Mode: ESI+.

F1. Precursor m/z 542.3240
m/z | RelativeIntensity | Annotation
86.0956 | 21 | C5H12N+
104.1069 | 147 | C5H14NO+
124.9990 | 38 | C2H6O4P+
184.0726 | 511 | C5H15NO4P+
185.0764 | 38 | 
481.2352 | 14 | 
498.5047 | 11 | 
507.4980 | 13 | 
524.3127 | 27 | C28H47NO6P+ loss of H2O
525.3286 | 11 | 
540.3110 | 26 | 
542.3243 | 1000 | C28H49NO7P+ precursor
Assignment: LPC 20:5, C28H48NO7P, [M+H]+; lysophosphatidylcholine by its class-specific fragments. The chain is known only by its carbons and double bonds. tR 3.8 min.

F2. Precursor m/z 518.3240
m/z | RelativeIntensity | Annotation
86.0960 | 38 | C5H12N+
104.1070 | 188 | C5H14NO+
105.1081 | 17 | 
124.9995 | 22 | 
132.0888 | 15 | 
184.0333 | 14 | 
184.0728 | 567 | C5H15NO4P+
185.0766 | 30 | 
258.0992 | 12 | 
335.2563 | 22 | 
498.4933 | 21 | 
500.3183 | 29 | 
501.3216 | 15 | 
516.3051 | 14 | 
518.3238 | 1000 | C26H49NO7P+ precursor
Assignment: Fragments are those of a lysophosphatidylcholine. Mass fits LPC 18:3, C26H48NO7P, as [M+H]+. tR 3.8 min.

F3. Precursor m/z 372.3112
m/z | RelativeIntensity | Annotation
85.0276 | 473 | C4H5O2+
144.0993 | 53 | 
175.0270 | 49 | 
209.1875 | 45 | C14H25O+
255.2279 | 43 | 
260.9060 | 43 | 
269.2351 | 41 | 
275.0801 | 45 | 
295.0046 | 51 | 
309.9803 | 64 | 
313.2345 | 81 | C18H33O4+ loss of C3H9N
327.0291 | 70 | 
333.1295 | 64 | 
337.2455 | 41 | 
352.8806 | 45 | 
358.1793 | 56 | 
363.6726 | 55 | 
372.3105 | 1000 | C21H42NO4+ precursor
Assignment: Ion formula C21H42NO4+; adduct and structure open. Likely class: Fatty Acyls. Estimated probability 0.98. tR 3.9 min.

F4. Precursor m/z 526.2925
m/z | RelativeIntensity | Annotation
79.0529 | 46 | C6H7+
81.0637 | 32 | 
91.0557 | 62 | 
95.0792 | 32 | 
104.1048 | 39 | 
147.1164 | 51 | C11H15+
184.0709 | 65 | 
243.0183 | 43 | C13H8O3P+
354.2732 | 34 | 
357.2419 | 38 | 
385.2007 | 42 | 
385.2721 | 1000 | C25H37O3+
386.2781 | 214 | 
422.9578 | 39 | 
438.7264 | 36 | 
461.6805 | 39 | 
524.2797 | 64 | 
526.2899 | 237 | C27H45NO7P+ precursor
Assignment: Ion formula C27H45NO7P+; adduct and structure open. Likely class: Glycerophospholipids. Estimated probability 0.99. tR 4.0 min.

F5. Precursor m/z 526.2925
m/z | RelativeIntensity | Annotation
79.0546 | 60 | C6H7+
91.0533 | 41 | C7H7+
93.0633 | 28 | 
105.0685 | 31 | 
117.0652 | 35 | 
119.0852 | 79 | C9H11+
121.0990 | 27 | 
131.0821 | 37 | 
133.1005 | 38 | 
145.1005 | 31 | 
185.0784 | 29 | 
186.0764 | 31 | 
201.1617 | 32 | 
354.2845 | 27 | 
385.2745 | 1000 | C25H37O3+
386.2772 | 204 | 
523.3211 | 36 | 
526.2963 | 266 | 
Assignment: lysophosphatidylethanolamine; LPE 22:6; C27H44NO7P; [M+H]+. tR 4.0 min.

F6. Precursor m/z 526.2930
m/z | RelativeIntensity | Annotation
81.0691 | 29 | 
91.0529 | 44 | C7H7+
93.0867 | 21 | 
104.1067 | 22 | 
105.0700 | 34 | 
121.1017 | 41 | C9H13+
131.0847 | 46 | C10H11+
147.1175 | 24 | 
184.0707 | 56 | 
186.0761 | 53 | C8H12NO4+
311.2359 | 27 | 
385.2233 | 81 | 
385.2734 | 1000 | C25H37O3+
386.2777 | 289 | 
387.2797 | 68 | 
523.3474 | 61 | 
524.2155 | 21 | 
526.2954 | 328 | C27H45NO7P+ precursor
Assignment: Ion formula C27H45NO7P+; adduct and structure open. Likely class: Glycerophospholipids. Estimated probability 0.99. tR 4.0 min.

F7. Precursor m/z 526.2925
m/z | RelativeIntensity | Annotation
124.9899 | 34 | 
143.0854 | 34 | 
147.0813 | 40 | 
172.9568 | 35 | 
181.1365 | 50 | 
184.0723 | 225 | C5H15NO4P+
185.0783 | 38 | 
216.0650 | 38 | 
264.0146 | 34 | 
281.8491 | 33 | 
296.2739 | 38 | 
384.9789 | 42 | 
385.2740 | 1000 | C25H37O3+
386.2744 | 272 | 
457.8812 | 46 | 
508.2725 | 65 | 
523.3484 | 58 | 
526.2949 | 334 | C27H45NO7P+ precursor
Assignment: Ion formula C27H45NO7P+; adduct and structure open. Likely class: Glycerophospholipids. Estimated probability 0.99. tR 4.0 min.

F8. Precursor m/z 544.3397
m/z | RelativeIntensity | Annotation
124.9987 | 70 | C2H6O4P+
184.0727 | 1000 | C5H15NO4P+
185.0757 | 56 | 
542.3169 | 33 | 
544.3399 | 500 | C28H51NO7P+ precursor
Assignment: Likely formula C28H50NO7P ([M+H]+, ion C28H51NO7P+). Likely class: Glycerophospholipids. Estimated probability 0.97. tR 4.1 min.

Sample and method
Sample origin: Mus musculus
Instrument: maXis
Health: autism spectrum disorder model
Project: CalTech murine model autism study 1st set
